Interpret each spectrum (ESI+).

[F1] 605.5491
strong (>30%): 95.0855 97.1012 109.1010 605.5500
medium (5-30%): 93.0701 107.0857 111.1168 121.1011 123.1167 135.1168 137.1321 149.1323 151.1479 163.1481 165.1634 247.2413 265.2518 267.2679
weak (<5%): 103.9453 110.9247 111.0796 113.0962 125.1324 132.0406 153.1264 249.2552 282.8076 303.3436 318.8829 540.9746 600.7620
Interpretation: C39H73O4+; most likely C39H74O5 as [M+H-H2O]+. No structure assigned. Retention time: 4557 s.
Peak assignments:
- m/z 605.5500 C39H73O4+ (precursor)
- m/z 267.2679 C18H35O+
- m/z 265.2518 C18H33O+
- m/z 247.2413 C18H31+
- m/z 165.1634 C12H21+
- m/z 163.1481 C12H19+
- m/z 153.1264 C10H17O+
- m/z 151.1479 C11H19+
- m/z 149.1323 C11H17+
- m/z 137.1321 C10H17+
- m/z 135.1168 C10H15+
- m/z 125.1324 C9H17+
- m/z 123.1167 C9H15+
- m/z 121.1011 C9H13+
- m/z 113.0962 C7H13O+
- m/z 111.1168 C8H15+
- m/z 109.1010 C8H13+
- m/z 107.0857 C8H11+
- m/z 97.1012 C7H13+
- m/z 95.0855 C7H11+
- m/z 93.0701 C7H9+

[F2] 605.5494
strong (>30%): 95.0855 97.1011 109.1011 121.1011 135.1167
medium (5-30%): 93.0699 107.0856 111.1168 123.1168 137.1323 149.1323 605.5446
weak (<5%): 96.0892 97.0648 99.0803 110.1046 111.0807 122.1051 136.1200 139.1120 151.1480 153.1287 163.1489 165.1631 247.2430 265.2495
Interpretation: C39H73O4+; most likely C39H74O5 as [M+H-H2O]+. No structure assigned. Class: Glycerolipids. Retention time: 4417 s.
Peak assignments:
- m/z 605.5446 C39H73O4+ (precursor)
- m/z 149.1323 C11H17+
- m/z 137.1323 C10H17+
- m/z 135.1167 C10H15+
- m/z 123.1168 C9H15+
- m/z 121.1011 C9H13+
- m/z 111.1168 C8H15+
- m/z 109.1011 C8H13+
- m/z 107.0856 C8H11+
- m/z 97.1011 C7H13+
- m/z 95.0855 C7H11+
- m/z 93.0699 C7H9+

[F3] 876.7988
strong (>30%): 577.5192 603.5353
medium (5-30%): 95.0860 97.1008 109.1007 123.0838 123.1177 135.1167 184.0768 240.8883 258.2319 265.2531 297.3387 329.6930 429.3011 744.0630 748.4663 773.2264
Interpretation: [M+NH4]+ of TG 52:2, C55H102O6 (rule-based lipid annotation). Retention time: 4675 s.
Peak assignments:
- m/z 603.5353 C39H71O4+
- m/z 577.5192 C37H69O4+
- m/z 429.3011 C27H41O4+
- m/z 265.2531 C18H33O+
- m/z 135.1167 C10H15+
- m/z 123.1177 C9H15+
- m/z 109.1007 C8H13+
- m/z 97.1008 C7H13+
- m/z 95.0860 C7H11+

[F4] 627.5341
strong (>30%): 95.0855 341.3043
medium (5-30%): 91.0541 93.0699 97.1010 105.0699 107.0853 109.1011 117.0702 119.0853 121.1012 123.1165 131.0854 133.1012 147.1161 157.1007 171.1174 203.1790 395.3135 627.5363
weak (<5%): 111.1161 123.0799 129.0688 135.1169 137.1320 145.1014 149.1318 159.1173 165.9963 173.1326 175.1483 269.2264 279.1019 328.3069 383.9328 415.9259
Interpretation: C41H71O4+; most likely C41H72O5 as [M+H-H2O]+. No structure assigned. Retention time: 4720 s.
Peak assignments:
- m/z 627.5363 C41H71O4+ (precursor)
- m/z 395.3135 C24H43O4+
- m/z 341.3043 C21H41O3+
- m/z 203.1790 C15H23+
- m/z 171.1174 C13H15+
- m/z 157.1007 C12H13+
- m/z 147.1161 C11H15+
- m/z 145.1014 C11H13+
- m/z 137.1320 C10H17+
- m/z 133.1012 C10H13+
- m/z 131.0854 C10H11+
- m/z 123.1165 C9H15+
- m/z 121.1012 C9H13+
- m/z 119.0853 C9H11+
- m/z 117.0702 C9H9+
- m/z 109.1011 C8H13+
- m/z 107.0853 C8H11+
- m/z 105.0699 C8H9+
- m/z 97.1010 C7H13+
- m/z 95.0855 C7H11+
- m/z 93.0699 C7H9+
- m/z 91.0541 C7H7+

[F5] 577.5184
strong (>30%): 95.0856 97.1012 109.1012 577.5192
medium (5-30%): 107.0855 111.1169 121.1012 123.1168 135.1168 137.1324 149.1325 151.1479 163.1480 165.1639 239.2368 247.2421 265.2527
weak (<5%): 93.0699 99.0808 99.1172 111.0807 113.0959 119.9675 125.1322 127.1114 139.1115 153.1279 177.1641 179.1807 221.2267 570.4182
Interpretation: The ion is C37H69O4+. Class: Glycerolipids. Retention time: 4489 s.
Peak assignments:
- m/z 577.5192 C37H69O4+ (precursor)
- m/z 265.2527 C18H33O+
- m/z 247.2421 C18H31+
- m/z 239.2368 C16H31O+
- m/z 165.1639 C12H21+
- m/z 163.1480 C12H19+
- m/z 153.1279 C10H17O+
- m/z 151.1479 C11H19+
- m/z 149.1325 C11H17+
- m/z 137.1324 C10H17+
- m/z 135.1168 C10H15+
- m/z 125.1322 C9H17+
- m/z 123.1168 C9H15+
- m/z 121.1012 C9H13+
- m/z 111.1169 C8H15+
- m/z 111.0807 C7H11O+
- m/z 109.1012 C8H13+
- m/z 107.0855 C8H11+
- m/z 97.1012 C7H13+
- m/z 95.0856 C7H11+
- m/z 93.0699 C7H9+

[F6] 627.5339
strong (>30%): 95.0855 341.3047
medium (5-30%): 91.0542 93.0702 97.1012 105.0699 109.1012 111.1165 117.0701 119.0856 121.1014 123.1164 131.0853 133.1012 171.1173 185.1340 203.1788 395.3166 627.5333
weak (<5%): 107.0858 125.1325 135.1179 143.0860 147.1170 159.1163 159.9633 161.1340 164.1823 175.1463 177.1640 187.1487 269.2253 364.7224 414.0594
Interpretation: C41H71O4+; most likely C41H72O5 as [M+H-H2O]+. No structure assigned. Class: Glycerolipids. Retention time: 4656 s.
Peak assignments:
- m/z 627.5333 C41H71O4+ (precursor)
- m/z 395.3166 C24H43O4+
- m/z 341.3047 C21H41O3+
- m/z 269.2253 C20H29+
- m/z 203.1788 C15H23+
- m/z 171.1173 C13H15+
- m/z 147.1170 C11H15+
- m/z 143.0860 C11H11+
- m/z 133.1012 C10H13+
- m/z 131.0853 C10H11+
- m/z 123.1164 C9H15+
- m/z 121.1014 C9H13+
- m/z 119.0856 C9H11+
- m/z 117.0701 C9H9+
- m/z 111.1165 C8H15+
- m/z 109.1012 C8H13+
- m/z 107.0858 C8H11+
- m/z 105.0699 C8H9+
- m/z 97.1012 C7H13+
- m/z 95.0855 C7H11+
- m/z 93.0702 C7H9+
- m/z 91.0542 C7H7+

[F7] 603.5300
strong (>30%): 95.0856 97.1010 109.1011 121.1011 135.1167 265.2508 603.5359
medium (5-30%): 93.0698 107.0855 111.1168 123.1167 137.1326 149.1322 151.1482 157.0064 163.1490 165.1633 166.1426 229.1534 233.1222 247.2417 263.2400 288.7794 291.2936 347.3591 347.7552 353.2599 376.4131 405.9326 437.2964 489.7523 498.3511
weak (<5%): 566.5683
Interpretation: C39H71O4+; most likely C39H72O5 as [M+H-H2O]+. No structure assigned. Class: Glycerolipids. Retention time: 4633 s.
Peak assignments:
- m/z 603.5359 C39H71O4+ (precursor)
- m/z 247.2417 C18H31+
- m/z 165.1633 C12H21+
- m/z 163.1490 C12H19+
- m/z 151.1482 C11H19+
- m/z 149.1322 C11H17+
- m/z 137.1326 C10H17+
- m/z 135.1167 C10H15+
- m/z 123.1167 C9H15+
- m/z 121.1011 C9H13+
- m/z 111.1168 C8H15+
- m/z 109.1011 C8H13+
- m/z 107.0855 C8H11+
- m/z 97.1010 C7H13+
- m/z 95.0856 C7H11+
- m/z 93.0698 C7H9+

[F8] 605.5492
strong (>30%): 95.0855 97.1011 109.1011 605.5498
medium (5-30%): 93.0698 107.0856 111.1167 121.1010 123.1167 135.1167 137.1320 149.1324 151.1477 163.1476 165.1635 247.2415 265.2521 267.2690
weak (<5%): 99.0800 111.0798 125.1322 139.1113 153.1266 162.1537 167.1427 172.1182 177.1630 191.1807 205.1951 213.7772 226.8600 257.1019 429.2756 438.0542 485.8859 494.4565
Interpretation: C39H73O4+; most likely C39H74O5 as [M+H-H2O]+. No structure assigned. Retention time: 4677 s.
Peak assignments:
- m/z 605.5498 C39H73O4+ (precursor)
- m/z 267.2690 C18H35O+
- m/z 265.2521 C18H33O+
- m/z 247.2415 C18H31+
- m/z 177.1630 C13H21+
- m/z 165.1635 C12H21+
- m/z 163.1476 C12H19+
- m/z 153.1266 C10H17O+
- m/z 151.1477 C11H19+
- m/z 149.1324 C11H17+
- m/z 137.1320 C10H17+
- m/z 135.1167 C10H15+
- m/z 125.1322 C9H17+
- m/z 123.1167 C9H15+
- m/z 121.1010 C9H13+
- m/z 111.1167 C8H15+
- m/z 109.1011 C8H13+
- m/z 107.0856 C8H11+
- m/z 97.1011 C7H13+
- m/z 95.0855 C7H11+
- m/z 93.0698 C7H9+

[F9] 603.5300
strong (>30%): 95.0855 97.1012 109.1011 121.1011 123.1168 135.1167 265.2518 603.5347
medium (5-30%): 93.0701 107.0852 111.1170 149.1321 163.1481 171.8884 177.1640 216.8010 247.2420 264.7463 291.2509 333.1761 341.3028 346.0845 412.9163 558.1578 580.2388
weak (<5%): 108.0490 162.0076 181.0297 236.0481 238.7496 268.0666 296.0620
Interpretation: C39H71O4+; most likely C39H72O5 as [M+H-H2O]+. No structure assigned. Class: Glycerolipids. Retention time: 4695 s.
Peak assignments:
- m/z 603.5347 C39H71O4+ (precursor)
- m/z 265.2518 C18H33O+
- m/z 247.2420 C18H31+
- m/z 177.1640 C13H21+
- m/z 163.1481 C12H19+
- m/z 149.1321 C11H17+
- m/z 135.1167 C10H15+
- m/z 123.1168 C9H15+
- m/z 121.1011 C9H13+
- m/z 111.1170 C8H15+
- m/z 109.1011 C8H13+
- m/z 107.0852 C8H11+
- m/z 97.1012 C7H13+
- m/z 95.0855 C7H11+
- m/z 93.0701 C7H9+

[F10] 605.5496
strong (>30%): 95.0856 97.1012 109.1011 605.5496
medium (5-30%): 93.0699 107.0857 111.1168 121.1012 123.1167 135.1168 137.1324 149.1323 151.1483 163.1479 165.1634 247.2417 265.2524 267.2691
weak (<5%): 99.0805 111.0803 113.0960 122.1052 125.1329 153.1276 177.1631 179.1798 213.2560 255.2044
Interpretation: C39H73O4+; most likely C39H74O5 as [M+H-H2O]+. No structure assigned. Class: Glycerolipids. Retention time: 4491 s.
Peak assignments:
- m/z 605.5496 C39H73O4+ (precursor)
- m/z 267.2691 C18H35O+
- m/z 265.2524 C18H33O+
- m/z 247.2417 C18H31+
- m/z 165.1634 C12H21+
- m/z 163.1479 C12H19+
- m/z 151.1483 C11H19+
- m/z 149.1323 C11H17+
- m/z 137.1324 C10H17+
- m/z 135.1168 C10H15+
- m/z 125.1329 C9H17+
- m/z 123.1167 C9H15+
- m/z 121.1012 C9H13+
- m/z 111.1168 C8H15+
- m/z 109.1011 C8H13+
- m/z 107.0857 C8H11+
- m/z 97.1012 C7H13+
- m/z 95.0856 C7H11+
- m/z 93.0699 C7H9+

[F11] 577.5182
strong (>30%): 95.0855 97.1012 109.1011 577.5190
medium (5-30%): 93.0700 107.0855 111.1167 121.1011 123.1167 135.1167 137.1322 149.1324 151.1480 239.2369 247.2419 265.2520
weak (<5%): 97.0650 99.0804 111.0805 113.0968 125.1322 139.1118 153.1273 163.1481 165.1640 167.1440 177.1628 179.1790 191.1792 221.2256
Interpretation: The ion is C37H69O4+. Class: Glycerolipids. Retention time: 4550 s.
Peak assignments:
- m/z 577.5190 C37H69O4+ (precursor)
- m/z 265.2520 C18H33O+
- m/z 247.2419 C18H31+
- m/z 239.2369 C16H31O+
- m/z 221.2256 C16H29+
- m/z 165.1640 C12H21+
- m/z 163.1481 C12H19+
- m/z 151.1480 C11H19+
- m/z 149.1324 C11H17+
- m/z 137.1322 C10H17+
- m/z 135.1167 C10H15+
- m/z 125.1322 C9H17+
- m/z 123.1167 C9H15+
- m/z 121.1011 C9H13+
- m/z 111.1167 C8H15+
- m/z 111.0805 C7H11O+
- m/z 109.1011 C8H13+
- m/z 107.0855 C8H11+
- m/z 97.1012 C7H13+
- m/z 95.0855 C7H11+
- m/z 93.0700 C7H9+

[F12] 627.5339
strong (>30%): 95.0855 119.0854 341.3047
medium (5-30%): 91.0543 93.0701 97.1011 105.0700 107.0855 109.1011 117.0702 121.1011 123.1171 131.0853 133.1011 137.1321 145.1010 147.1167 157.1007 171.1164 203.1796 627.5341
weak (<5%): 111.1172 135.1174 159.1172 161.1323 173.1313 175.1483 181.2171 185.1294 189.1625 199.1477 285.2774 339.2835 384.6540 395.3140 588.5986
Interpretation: C41H71O4+; most likely C41H72O5 as [M+H-H2O]+. No structure assigned. Retention time: 4595 s.
Peak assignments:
- m/z 627.5341 C41H71O4+ (precursor)
- m/z 395.3140 C24H43O4+
- m/z 341.3047 C21H41O3+
- m/z 203.1796 C15H23+
- m/z 199.1477 C15H19+
- m/z 175.1483 C13H19+
- m/z 171.1164 C13H15+
- m/z 161.1323 C12H17+
- m/z 159.1172 C12H15+
- m/z 157.1007 C12H13+
- m/z 147.1167 C11H15+
- m/z 145.1010 C11H13+
- m/z 137.1321 C10H17+
- m/z 135.1174 C10H15+
- m/z 133.1011 C10H13+
- m/z 131.0853 C10H11+
- m/z 123.1171 C9H15+
- m/z 121.1011 C9H13+
- m/z 119.0854 C9H11+
- m/z 117.0702 C9H9+
- m/z 111.1172 C8H15+
- m/z 109.1011 C8H13+
- m/z 107.0855 C8H11+
- m/z 105.0700 C8H9+
- m/z 97.1011 C7H13+
- m/z 95.0855 C7H11+
- m/z 93.0701 C7H9+
- m/z 91.0543 C7H7+

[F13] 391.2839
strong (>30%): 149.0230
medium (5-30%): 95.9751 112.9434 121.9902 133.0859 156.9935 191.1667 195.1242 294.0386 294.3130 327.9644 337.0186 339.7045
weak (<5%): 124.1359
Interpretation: The ion is C24H39O4+. Class: Benzene and substituted derivatives. Retention time: 4652 s.
Peak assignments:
- m/z 149.0230 C8H5O3+
Candidates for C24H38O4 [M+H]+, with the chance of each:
- Diisooctyl phthalate, CC(C)CCCCCOC(=O)c1ccccc1C(=O)OCCCCCC(C)C 6%
- Dioctyl Phthalate, CCCCCCCCOC(=O)c1ccccc1C(=O)OCCCCCCCC 5%
- Di-n-2-propylpentylphthalate, CCCC(CCC)COC(=O)c1ccccc1C(=O)OCC(CCC)CCC 5%
- something else 84%

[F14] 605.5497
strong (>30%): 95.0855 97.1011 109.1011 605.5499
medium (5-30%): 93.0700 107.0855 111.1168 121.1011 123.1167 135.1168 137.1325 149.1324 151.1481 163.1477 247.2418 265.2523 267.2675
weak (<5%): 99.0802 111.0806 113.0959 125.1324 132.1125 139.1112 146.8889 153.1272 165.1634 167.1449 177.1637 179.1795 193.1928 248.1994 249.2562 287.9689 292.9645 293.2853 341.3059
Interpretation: C39H73O4+; most likely C39H74O5 as [M+H-H2O]+. No structure assigned. Class: Glycerolipids. Retention time: 4614 s.
Peak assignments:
- m/z 605.5499 C39H73O4+ (precursor)
- m/z 267.2675 C18H35O+
- m/z 265.2523 C18H33O+
- m/z 247.2418 C18H31+
- m/z 165.1634 C12H21+
- m/z 163.1477 C12H19+
- m/z 153.1272 C10H17O+
- m/z 151.1481 C11H19+
- m/z 149.1324 C11H17+
- m/z 137.1325 C10H17+
- m/z 135.1168 C10H15+
- m/z 123.1167 C9H15+
- m/z 121.1011 C9H13+
- m/z 113.0959 C7H13O+
- m/z 111.1168 C8H15+
- m/z 109.1011 C8H13+
- m/z 107.0855 C8H11+
- m/z 99.0802 C6H11O+
- m/z 97.1011 C7H13+
- m/z 95.0855 C7H11+
- m/z 93.0700 C7H9+

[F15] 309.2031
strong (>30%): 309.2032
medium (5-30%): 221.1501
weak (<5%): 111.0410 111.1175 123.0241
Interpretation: 2,2,4-Trimethyl-1,3-pentadienol diisobutyrate, CC(C)C(=O)OCC(C)(C)C(OC(=O)C(C)C)C(C)C; C16H30O4, [M+Na]+. No standard was run. Class: Carboxylic acids and derivatives. Retention time: 4693 s.
Peak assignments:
- m/z 309.2032 C16H30NaO4+ (precursor)
- m/z 221.1501 C12H22NaO2+ loss of C4H8O2
- m/z 111.1175 C8H15+
- m/z 111.0410 C4H8NaO2+
Candidates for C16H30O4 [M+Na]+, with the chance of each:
- 2,2,4-Trimethyl-1,3-pentadienol diisobutyrate, CC(C)C(=O)OCC(C)(C)C(OC(=O)C(C)C)C(C)C 93%
- something else 7%

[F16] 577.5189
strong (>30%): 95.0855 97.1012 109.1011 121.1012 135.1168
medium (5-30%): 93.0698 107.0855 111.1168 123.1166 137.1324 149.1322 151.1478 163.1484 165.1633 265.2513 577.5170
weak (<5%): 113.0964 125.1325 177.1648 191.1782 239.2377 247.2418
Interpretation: The ion is C37H69O4+. Class: Glycerolipids. Retention time: 4617 s.
Peak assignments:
- m/z 577.5170 C37H69O4+ (precursor)
- m/z 265.2513 C18H33O+
- m/z 247.2418 C18H31+
- m/z 165.1633 C12H21+
- m/z 163.1484 C12H19+
- m/z 151.1478 C11H19+
- m/z 149.1322 C11H17+
- m/z 137.1324 C10H17+
- m/z 135.1168 C10H15+
- m/z 123.1166 C9H15+
- m/z 121.1012 C9H13+
- m/z 113.0964 C7H13O+
- m/z 111.1168 C8H15+
- m/z 109.1011 C8H13+
- m/z 107.0855 C8H11+
- m/z 97.1012 C7H13+
- m/z 95.0855 C7H11+
- m/z 93.0698 C7H9+

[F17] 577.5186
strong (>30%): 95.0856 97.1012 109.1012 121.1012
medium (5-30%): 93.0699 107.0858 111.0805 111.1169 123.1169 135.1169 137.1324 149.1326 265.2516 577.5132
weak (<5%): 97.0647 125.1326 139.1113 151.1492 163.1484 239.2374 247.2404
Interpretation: The ion is C37H69O4+. Class: Glycerolipids. Retention time: 4426 s.
Peak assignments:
- m/z 577.5132 C37H69O4+ (precursor)
- m/z 265.2516 C18H33O+
- m/z 163.1484 C12H19+
- m/z 149.1326 C11H17+
- m/z 137.1324 C10H17+
- m/z 135.1169 C10H15+
- m/z 123.1169 C9H15+
- m/z 121.1012 C9H13+
- m/z 111.1169 C8H15+
- m/z 111.0805 C7H11O+
- m/z 109.1012 C8H13+
- m/z 107.0858 C8H11+
- m/z 97.1012 C7H13+
- m/z 95.0856 C7H11+
- m/z 93.0699 C7H9+

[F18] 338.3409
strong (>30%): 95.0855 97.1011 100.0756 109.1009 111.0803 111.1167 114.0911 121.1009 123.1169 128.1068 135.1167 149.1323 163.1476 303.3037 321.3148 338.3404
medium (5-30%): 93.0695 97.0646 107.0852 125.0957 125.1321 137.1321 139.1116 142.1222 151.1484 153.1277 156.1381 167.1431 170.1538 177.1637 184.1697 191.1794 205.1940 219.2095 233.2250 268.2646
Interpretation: C22H44NO+; most likely C22H43NO as [M+H]+. No structure assigned. Class: Fatty Acyls. Retention time: 4713 s.
Peak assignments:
- m/z 338.3404 C22H44NO+ (precursor)
- m/z 321.3148 C22H41O+ loss of NH3
- m/z 303.3037 C22H39+ loss of H2O + NH3
- m/z 268.2646 C17H34NO+ loss of C5H10
- m/z 184.1697 C11H22NO+
- m/z 177.1637 C13H21+
- m/z 170.1538 C10H20NO+
- m/z 167.1431 C11H19O+
- m/z 163.1476 C12H19+
- m/z 156.1381 C9H18NO+
- m/z 153.1277 C10H17O+
- m/z 151.1484 C11H19+
- m/z 149.1323 C11H17+
- m/z 142.1222 C8H16NO+
- m/z 139.1116 C9H15O+
- m/z 137.1321 C10H17+
- m/z 135.1167 C10H15+
- m/z 128.1068 C7H14NO+
- m/z 125.1321 C9H17+
- m/z 125.0957 C8H13O+
- m/z 123.1169 C9H15+
- m/z 121.1009 C9H13+
- m/z 114.0911 C6H12NO+
- m/z 111.1167 C8H15+
- m/z 111.0803 C7H11O+
- m/z 109.1009 C8H13+
- m/z 107.0852 C8H11+
- m/z 100.0756 C5H10NO+
- m/z 97.1011 C7H13+
- m/z 97.0646 C6H9O+
- m/z 95.0855 C7H11+
- m/z 93.0695 C7H9+

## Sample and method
Organism: Homo sapiens
Acquired on: LTQ Orbitrap Velos
Preparation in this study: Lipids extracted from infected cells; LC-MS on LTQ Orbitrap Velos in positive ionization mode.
Sample: time: 48 h post-infection; treatment: icSARS-CoV delta ORF6 mutant infection; method: lipidomics, positive ionization, LTQ Orbitrap Velos; dose: MOI 5; strain: 2B4; material: cells
Dataset: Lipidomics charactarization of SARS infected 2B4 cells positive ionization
